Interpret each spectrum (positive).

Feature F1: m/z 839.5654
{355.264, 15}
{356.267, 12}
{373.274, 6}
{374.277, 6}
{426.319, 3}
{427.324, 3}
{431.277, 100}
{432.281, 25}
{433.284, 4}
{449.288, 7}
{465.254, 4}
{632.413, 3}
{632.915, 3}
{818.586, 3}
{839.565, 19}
Composition C48H80NaO10+; not identified further. Estimated probability 1.00. RT 274 s.

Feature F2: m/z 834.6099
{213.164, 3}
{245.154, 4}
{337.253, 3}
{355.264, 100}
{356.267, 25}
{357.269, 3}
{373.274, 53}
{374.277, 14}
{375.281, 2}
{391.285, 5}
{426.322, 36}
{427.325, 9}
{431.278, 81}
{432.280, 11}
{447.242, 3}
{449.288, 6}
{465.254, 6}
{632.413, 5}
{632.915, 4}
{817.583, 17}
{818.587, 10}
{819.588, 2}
Composition C48H84NO10+; not identified further. Estimated probability 0.97. RT 274 s.
Peak assignments: 817.583 C48H81O10+ loss of NH3; 632.413 C36H58NO8+; 426.322 C24H44NO5+; 391.285 C24H39O4+; 373.274 C24H37O3+; 355.264 C24H35O2+

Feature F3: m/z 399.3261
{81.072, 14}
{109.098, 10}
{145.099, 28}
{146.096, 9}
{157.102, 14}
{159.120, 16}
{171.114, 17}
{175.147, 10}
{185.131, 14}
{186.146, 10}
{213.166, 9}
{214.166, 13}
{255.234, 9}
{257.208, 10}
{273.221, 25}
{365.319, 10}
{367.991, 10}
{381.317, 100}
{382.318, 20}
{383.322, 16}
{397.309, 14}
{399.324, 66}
Composition C27H43O2+; not identified further. Estimated probability 0.97. RT 280 s.
Peak assignments: 399.324 C27H43O2+ precursor; 381.317 C27H41O+ loss of H2O; 273.221 C19H29O+; 255.234 C16H31O2+; 213.166 C16H21+; 185.131 C14H17+; 175.147 C13H19+; 157.102 C12H13+
Ranked candidates for C27H44O3 [M+H-H2O]+: 7% epoxy-7alpha-hydroxycholesterol, CC(CCC1OC1(C)C)C1CCC2C3C(O)C=C4CC(O)CCC4(C)C3CCC12C; 6% Calcitriol, C=C1C(=CC=C2CCCC3(C)C2CCC3C(C)CCCC(C)(C)O)CC(O)CC1O; 87% other

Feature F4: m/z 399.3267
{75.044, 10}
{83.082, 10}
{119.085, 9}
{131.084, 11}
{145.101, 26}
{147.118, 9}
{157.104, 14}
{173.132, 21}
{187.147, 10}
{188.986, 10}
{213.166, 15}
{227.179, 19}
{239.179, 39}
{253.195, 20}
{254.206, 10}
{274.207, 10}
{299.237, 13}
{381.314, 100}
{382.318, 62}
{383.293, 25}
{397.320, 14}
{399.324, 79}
Composition C27H43O2+; not identified further. Estimated probability 0.99. RT 281 s.
Peak assignments: 399.324 C27H43O2+ precursor; 383.293 C26H39O2+ loss of CH4; 381.314 C27H41O+ loss of H2O; 299.237 C21H31O+; 253.195 C19H25+; 239.179 C18H23+; 227.179 C17H23+; 213.166 C16H21+; 187.147 C14H19+; 173.132 C13H17+; 147.118 C11H15+; 145.101 C11H13+; 131.084 C10H11+; 119.085 C9H11+; 75.044 C3H7O2+
Ranked candidates: 20% Secalciferol, C=C1CCC(O)CC1=CC=C1CCCC2(C)C1CCC2C(C)CCC(O)C(C)(C)O as [M+H-H2O]+; 7% 9,10-seco-5,7,10(19),24-cholestatetraene-1,3-diol, C=C1C(=CC=C2CCCC3(C)C2CCC3C(C)CCC=C(C)C)CC(O)CC1O as [M+H]+; 3% C=C1CCC(O)CC1=CC=C1CCCC2(C)C1CCC2C(C)CCCC(C)(O)CO as [M+H-H2O]+; 70% other

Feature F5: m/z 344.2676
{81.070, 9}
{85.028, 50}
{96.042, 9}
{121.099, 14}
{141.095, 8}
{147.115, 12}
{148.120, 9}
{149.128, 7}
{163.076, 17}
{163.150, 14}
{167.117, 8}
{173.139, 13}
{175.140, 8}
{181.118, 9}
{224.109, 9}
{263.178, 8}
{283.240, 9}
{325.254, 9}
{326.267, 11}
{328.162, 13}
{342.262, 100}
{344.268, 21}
Not annotated. RT 288 s.

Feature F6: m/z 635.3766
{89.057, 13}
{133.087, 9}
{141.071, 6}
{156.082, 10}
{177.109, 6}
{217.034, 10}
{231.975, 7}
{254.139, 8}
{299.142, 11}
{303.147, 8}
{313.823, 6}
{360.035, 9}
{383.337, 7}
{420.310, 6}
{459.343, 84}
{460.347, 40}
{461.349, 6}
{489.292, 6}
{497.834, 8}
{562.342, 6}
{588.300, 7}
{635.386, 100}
No annotation. RT 289 s.

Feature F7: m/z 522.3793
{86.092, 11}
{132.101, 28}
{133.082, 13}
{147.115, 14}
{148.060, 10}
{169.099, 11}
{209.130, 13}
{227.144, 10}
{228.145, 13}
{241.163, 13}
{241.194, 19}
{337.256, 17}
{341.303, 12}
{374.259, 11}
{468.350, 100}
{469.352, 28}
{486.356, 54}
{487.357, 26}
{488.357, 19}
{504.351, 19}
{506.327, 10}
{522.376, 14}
Composition C30H52NO6+; not identified further. Estimated probability 0.96. RT 290 s.
Peak assignments: 522.376 C30H52NO6+ precursor; 486.356 C30H48NO4+ loss of 2 H2O; 468.350 C30H46NO3+ loss of 3 H2O; 341.303 C21H41O3+; 337.256 C17H37O6+; 241.194 C18H25+; 227.144 C16H19O+; 148.060 C5H10NO4+; 147.115 C11H15+; 132.101 C6H14NO2+
Ranked candidates for C30H51NO6 [M+H]+: 23% CC(CCC(=O)NCCCCCC(=O)O)C1CCC2C3C(O)CC4CC(O)CCC4(C)C3CC(O)C12C; 8% CCOC(=O)CCCNC(=O)CCC(C)C1CCC2C3C(O)CC4CC(O)CCC4(C)C3CC(O)C12C; 6% COC(=O)C(NC(=O)CCC(C)C1CCC2C3C(O)CC4CC(O)CCC4(C)C3CC(O)C12C)C(C)C; 63% other

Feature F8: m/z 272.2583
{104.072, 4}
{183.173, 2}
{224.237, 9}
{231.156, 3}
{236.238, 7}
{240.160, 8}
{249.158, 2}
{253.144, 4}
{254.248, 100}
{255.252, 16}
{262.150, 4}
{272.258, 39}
Ion C16H34NO2+, likely [M+H]+ of C16H33NO2; structure open. Estimated probability 0.97. RT 291 s.
Peak assignments: 272.258 C16H34NO2+ precursor; 254.248 C16H32NO+ loss of H2O; 236.238 C16H30N+ loss of 2 H2O; 224.237 C15H30N+ loss of CH4O2

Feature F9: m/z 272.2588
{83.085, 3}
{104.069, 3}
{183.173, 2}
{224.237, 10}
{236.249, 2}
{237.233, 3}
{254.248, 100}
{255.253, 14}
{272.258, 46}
Ion C16H34NO2+, likely [M+H]+ of C16H33NO2; structure open. Estimated probability 0.98. RT 292 s.
Peak assignments: 272.258 C16H34NO2+ precursor; 254.248 C16H32NO+ loss of H2O; 224.237 C15H30N+ loss of CH4O2

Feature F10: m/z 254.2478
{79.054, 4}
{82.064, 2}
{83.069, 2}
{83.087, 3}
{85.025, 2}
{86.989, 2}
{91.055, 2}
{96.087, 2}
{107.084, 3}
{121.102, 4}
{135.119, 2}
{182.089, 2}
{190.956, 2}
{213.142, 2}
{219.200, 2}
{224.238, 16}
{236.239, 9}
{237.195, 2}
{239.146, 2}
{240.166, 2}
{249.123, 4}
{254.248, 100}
Composition C16H32NO+; not identified further. Estimated probability 0.95. RT 293 s.
Peak assignments: 254.248 C16H32NO+ precursor; 236.239 C16H30N+ loss of H2O; 224.238 C15H30N+ loss of CH2O; 121.102 C9H13+; 107.084 C8H11+; 91.055 C7H7+; 83.087 C6H11+; 82.064 C5H8N+; 79.054 C6H7+

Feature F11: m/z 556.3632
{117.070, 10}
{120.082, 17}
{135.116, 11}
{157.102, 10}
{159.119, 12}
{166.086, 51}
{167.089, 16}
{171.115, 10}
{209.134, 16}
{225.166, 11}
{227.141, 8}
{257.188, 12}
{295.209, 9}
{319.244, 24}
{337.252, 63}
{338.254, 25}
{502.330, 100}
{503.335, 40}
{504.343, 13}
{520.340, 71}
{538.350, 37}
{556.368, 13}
[M+H]+ of C33H49NO6: Phe-CA, CC(CCC(=O)NC(Cc1ccccc1)C(=O)O)C1CCC2C3C(O)CC4CC(O)CCC4(C)C3CC(O)C12C, or an isomer much like it. Class: Steroids and steroid derivatives. Estimated probability 0.92. RT 294 s.
Peak assignments: 556.368 C33H50NO6+ precursor; 538.350 C33H48NO5+ loss of H2O; 520.340 C33H46NO4+ loss of 2 H2O; 502.330 C33H44NO3+ loss of 3 H2O; 337.252 C24H33O+; 319.244 C24H31+; 295.209 C14H31O6+; 257.188 C18H25O+; 225.166 C17H21+; 209.134 C16H17+; 166.086 C9H12NO2+; 157.102 C12H13+; 135.116 C10H15+; 120.082 C8H10N+; 117.070 C9H9+
Ranked candidates for C33H49NO6 [M+H]+: 43% Phe-CA, CC(CCC(=O)NC(Cc1ccccc1)C(=O)O)C1CCC2C3C(O)CC4CC(O)CCC4(C)C3CC(O)C12C; 57% other

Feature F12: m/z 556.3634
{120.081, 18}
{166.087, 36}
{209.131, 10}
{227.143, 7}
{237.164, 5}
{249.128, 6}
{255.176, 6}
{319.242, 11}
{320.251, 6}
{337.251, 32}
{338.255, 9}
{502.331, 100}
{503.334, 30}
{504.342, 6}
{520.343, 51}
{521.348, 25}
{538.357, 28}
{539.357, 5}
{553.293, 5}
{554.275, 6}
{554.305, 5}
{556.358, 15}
[M+H]+ of C33H49NO6: Phe-CA, CC(CCC(=O)NC(Cc1ccccc1)C(=O)O)C1CCC2C3C(O)CC4CC(O)CCC4(C)C3CC(O)C12C, or an isomer much like it. Class: Steroids and steroid derivatives. Estimated probability 0.93. RT 294 s.
Peak assignments: 556.358 C33H50NO6+ precursor; 538.357 C33H48NO5+ loss of H2O; 520.343 C33H46NO4+ loss of 2 H2O; 502.331 C33H44NO3+ loss of 3 H2O; 337.251 C24H33O+; 319.242 C24H31+; 255.176 C18H23O+; 249.128 C18H17O+; 237.164 C18H21+; 227.143 C16H19O+; 209.131 C16H17+; 166.087 C9H12NO2+; 120.081 C8H10N+
Ranked candidates for C33H49NO6 [M+H]+: 43% Phe-CA, CC(CCC(=O)NC(Cc1ccccc1)C(=O)O)C1CCC2C3C(O)CC4CC(O)CCC4(C)C3CC(O)C12C; 57% other

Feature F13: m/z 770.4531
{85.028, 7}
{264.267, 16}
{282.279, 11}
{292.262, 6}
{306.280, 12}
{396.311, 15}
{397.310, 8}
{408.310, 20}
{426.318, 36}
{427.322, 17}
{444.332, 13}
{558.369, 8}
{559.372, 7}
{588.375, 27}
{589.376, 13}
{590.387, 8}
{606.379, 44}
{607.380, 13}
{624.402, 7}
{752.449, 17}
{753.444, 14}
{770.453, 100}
Unknown. RT 294 s.

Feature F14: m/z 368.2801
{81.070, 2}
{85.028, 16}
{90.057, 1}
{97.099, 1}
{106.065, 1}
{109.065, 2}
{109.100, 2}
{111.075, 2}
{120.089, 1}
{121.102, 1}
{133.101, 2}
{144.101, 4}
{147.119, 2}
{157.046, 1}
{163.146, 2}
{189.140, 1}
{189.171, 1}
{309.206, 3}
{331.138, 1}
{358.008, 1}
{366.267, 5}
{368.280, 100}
[M+H]+ of CAR 14:2, C21H37NO4 (rule-based lipid annotation). Double-bond position and branching are not determined. RT 295 s.
Peak assignments: 368.280 C21H38NO4+ precursor; 309.206 C18H29O4+ loss of C3H9N; 147.119 C11H15+; 144.101 C7H14NO2+; 133.101 C10H13+; 121.102 C9H13+; 109.100 C8H13+; 109.065 C7H9O+; 106.065 C7H8N+; 90.057 C3H8NO2+; 85.028 C4H5O2+; 81.070 C6H9+

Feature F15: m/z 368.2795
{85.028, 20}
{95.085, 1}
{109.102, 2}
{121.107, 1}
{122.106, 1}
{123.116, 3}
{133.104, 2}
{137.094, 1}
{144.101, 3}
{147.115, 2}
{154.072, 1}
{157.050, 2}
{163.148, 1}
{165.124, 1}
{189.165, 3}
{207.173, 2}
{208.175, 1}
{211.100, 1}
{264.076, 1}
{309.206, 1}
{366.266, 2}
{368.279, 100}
[M+H]+ of CAR 14:2, C21H37NO4 (rule-based lipid annotation). RT 296 s.
Peak assignments: 368.279 C21H38NO4+ precursor; 309.206 C18H29O4+ loss of C3H9N; 207.173 C14H23O+; 189.165 C14H21+; 163.148 C12H19+; 157.050 C7H9O4+; 144.101 C7H14NO2+; 123.116 C9H15+; 109.102 C8H13+; 95.085 C7H11+; 85.028 C4H5O2+

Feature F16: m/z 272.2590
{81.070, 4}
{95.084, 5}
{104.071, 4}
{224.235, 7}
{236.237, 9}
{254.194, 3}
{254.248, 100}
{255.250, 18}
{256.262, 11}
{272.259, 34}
Ion C16H34NO2+, likely [M+H]+ of C16H33NO2; structure open. Estimated probability 0.96. RT 302 s.
Peak assignments: 272.259 C16H34NO2+ precursor; 254.248 C16H32NO+ loss of H2O; 236.237 C16H30N+ loss of 2 H2O; 224.235 C15H30N+ loss of CH4O2; 104.071 C4H10NO2+; 95.084 C7H11+

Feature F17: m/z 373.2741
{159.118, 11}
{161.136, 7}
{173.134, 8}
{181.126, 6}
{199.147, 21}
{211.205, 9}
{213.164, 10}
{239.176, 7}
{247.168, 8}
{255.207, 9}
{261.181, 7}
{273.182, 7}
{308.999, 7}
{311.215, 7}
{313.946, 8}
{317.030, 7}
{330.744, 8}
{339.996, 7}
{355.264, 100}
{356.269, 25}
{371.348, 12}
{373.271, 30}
Composition C24H37O3+; not identified further. Estimated probability 0.98. RT 304 s.
Peak assignments: 373.271 C24H37O3+ precursor; 355.264 C24H35O2+ loss of H2O; 247.168 C16H23O2+; 213.164 C16H21+; 211.205 C14H27O+; 199.147 C15H19+; 173.134 C13H17+; 159.118 C12H15+

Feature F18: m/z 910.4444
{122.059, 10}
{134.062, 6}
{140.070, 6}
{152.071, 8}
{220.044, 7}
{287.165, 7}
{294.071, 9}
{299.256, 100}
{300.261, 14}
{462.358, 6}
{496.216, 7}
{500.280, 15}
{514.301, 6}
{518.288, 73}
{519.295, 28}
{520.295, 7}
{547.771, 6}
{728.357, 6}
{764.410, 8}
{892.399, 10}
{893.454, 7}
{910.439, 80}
No confident match or formula. RT 307 s.

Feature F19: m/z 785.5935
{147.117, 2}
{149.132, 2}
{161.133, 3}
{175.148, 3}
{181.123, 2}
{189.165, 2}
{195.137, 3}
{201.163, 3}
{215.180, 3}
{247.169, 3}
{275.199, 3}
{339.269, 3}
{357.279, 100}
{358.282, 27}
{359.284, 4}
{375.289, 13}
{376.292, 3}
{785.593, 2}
Composition C48H81O8+; not identified further. Class: Steroids and steroid derivatives. Estimated probability 1.00. RT 311 s.
Peak assignments: 785.593 C48H81O8+ precursor; 375.289 C24H39O3+; 357.279 C24H37O2+

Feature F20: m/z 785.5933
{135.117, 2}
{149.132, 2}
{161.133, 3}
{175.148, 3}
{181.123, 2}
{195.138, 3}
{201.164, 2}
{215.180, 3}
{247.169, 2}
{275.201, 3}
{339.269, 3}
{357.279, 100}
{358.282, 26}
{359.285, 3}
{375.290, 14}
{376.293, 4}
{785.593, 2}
Composition C48H81O8+; not identified further. Estimated probability 1.00. RT 312 s.
Peak assignments: 785.593 C48H81O8+ precursor; 375.290 C24H39O3+; 357.279 C24H37O2+

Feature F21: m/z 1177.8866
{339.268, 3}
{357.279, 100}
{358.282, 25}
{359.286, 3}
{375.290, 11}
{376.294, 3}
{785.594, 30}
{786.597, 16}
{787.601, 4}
Unknown. RT 312 s.

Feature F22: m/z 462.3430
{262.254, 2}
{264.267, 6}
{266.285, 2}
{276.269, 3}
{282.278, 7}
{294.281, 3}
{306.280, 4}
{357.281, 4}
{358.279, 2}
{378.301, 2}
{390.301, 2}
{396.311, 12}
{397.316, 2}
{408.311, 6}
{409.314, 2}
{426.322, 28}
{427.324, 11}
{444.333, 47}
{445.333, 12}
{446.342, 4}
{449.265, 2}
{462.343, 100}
Ion C24H48NO7+, likely [M+H]+ of C24H47NO7; structure open. Estimated probability 0.97. RT 313 s.
Peak assignments: 462.343 C24H48NO7+ precursor; 444.333 C24H46NO6+ loss of H2O; 426.322 C24H44NO5+ loss of 2 H2O; 408.311 C24H42NO4+ loss of 3 H2O; 396.311 C23H42NO4+ loss of CH6O3; 378.301 C23H40NO3+ loss of CH8O4; 294.281 C19H36NO+; 282.278 C18H36NO+; 266.285 C18H36N+; 264.267 C18H34N+
Ranked candidates for C24H47NO7 [M+H]+: 7% CCCCCCCCCCCCCC=CC(O)C(CO)NC(C=O)C(O)C(O)C(O)CO (in silico); 5% CCCCCCCC(CCCCCC=CC(O)C(N)CO)C1OC(CO)C(O)C(O)C1O; 4% CCCCCCCCCCCCCC=CC(O)(C(N)CO)C1OC(CO)C(O)C(O)C1O; 84% other

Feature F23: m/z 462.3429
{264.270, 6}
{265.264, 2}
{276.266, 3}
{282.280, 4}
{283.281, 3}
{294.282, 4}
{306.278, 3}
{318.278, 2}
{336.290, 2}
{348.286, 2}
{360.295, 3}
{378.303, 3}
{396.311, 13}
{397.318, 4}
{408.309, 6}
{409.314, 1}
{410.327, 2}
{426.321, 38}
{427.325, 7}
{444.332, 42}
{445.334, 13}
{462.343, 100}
Ion C24H48NO7+, likely [M+H]+ of C24H47NO7; structure open. Estimated probability 0.97. RT 314 s.
Peak assignments: 462.343 C24H48NO7+ precursor; 444.332 C24H46NO6+ loss of H2O; 426.321 C24H44NO5+ loss of 2 H2O; 408.309 C24H42NO4+ loss of 3 H2O; 396.311 C23H42NO4+ loss of CH6O3; 378.303 C23H40NO3+ loss of CH8O4; 336.290 C21H38NO2+; 318.278 C21H36NO+; 294.282 C19H36NO+; 282.280 C18H36NO+; 264.270 C18H34N+
Ranked candidates for C24H47NO7 [M+H]+: 7% CCCCCCCCCCCCCC=CC(O)C(CO)NC(C=O)C(O)C(O)C(O)CO (in silico); 5% CCCCCCCC(CCCCCC=CC(O)C(N)CO)C1OC(CO)C(O)C(O)C1O; 4% CCCCCCCCCCCCCC=CC(O)(C(N)CO)C1OC(CO)C(O)C(O)C1O; 84% other

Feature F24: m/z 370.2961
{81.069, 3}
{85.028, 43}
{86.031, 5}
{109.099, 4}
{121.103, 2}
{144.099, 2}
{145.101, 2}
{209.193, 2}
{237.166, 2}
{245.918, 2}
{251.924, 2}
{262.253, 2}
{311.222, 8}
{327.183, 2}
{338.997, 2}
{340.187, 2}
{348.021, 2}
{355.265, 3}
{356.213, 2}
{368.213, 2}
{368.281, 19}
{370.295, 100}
Composition C21H40NO4+; not identified further. Estimated probability 0.98. RT 315 s.
Peak assignments: 370.295 C21H40NO4+ precursor; 311.222 C18H31O4+ loss of C3H9N; 145.101 C11H13+; 121.103 C9H13+; 85.028 C4H5O2+; 81.069 C6H9+

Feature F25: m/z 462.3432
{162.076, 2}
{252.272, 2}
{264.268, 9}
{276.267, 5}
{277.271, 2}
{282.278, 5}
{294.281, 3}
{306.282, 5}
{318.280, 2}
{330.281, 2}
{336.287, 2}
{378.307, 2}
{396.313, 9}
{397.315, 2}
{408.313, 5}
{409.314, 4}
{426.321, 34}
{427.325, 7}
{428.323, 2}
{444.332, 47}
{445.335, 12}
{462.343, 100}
Ion C24H48NO7+, likely [M+H]+ of C24H47NO7; structure open. Estimated probability 0.97. RT 315 s.
Peak assignments: 462.343 C24H48NO7+ precursor; 444.332 C24H46NO6+ loss of H2O; 426.321 C24H44NO5+ loss of 2 H2O; 409.314 C21H45O7+ loss of C3H3N; 408.313 C24H42NO4+ loss of 3 H2O; 396.313 C23H42NO4+ loss of CH6O3; 294.281 C19H36NO+; 282.278 C18H36NO+; 264.268 C18H34N+; 162.076 C6H12NO4+
Ranked candidates for C24H47NO7 [M+H]+: 7% CCCCCCCCCCCCCC=CC(O)C(CO)NC(C=O)C(O)C(O)C(O)CO (in silico); 5% CCCCCCCC(CCCCCC=CC(O)C(N)CO)C1OC(CO)C(O)C(O)C1O; 4% CCCCCCCCCCCCCC=CC(O)(C(N)CO)C1OC(CO)C(O)C(O)C1O; 84% other

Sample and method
Sample origin: Homo sapiens
Instrument: impact
Material: feces
Method: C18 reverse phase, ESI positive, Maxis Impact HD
Time: day 2
Clinical group: healthy
Extract: ethanol-water (9:1)
Data set: Malawi Legume Study
Tags: Stool, metabolomics
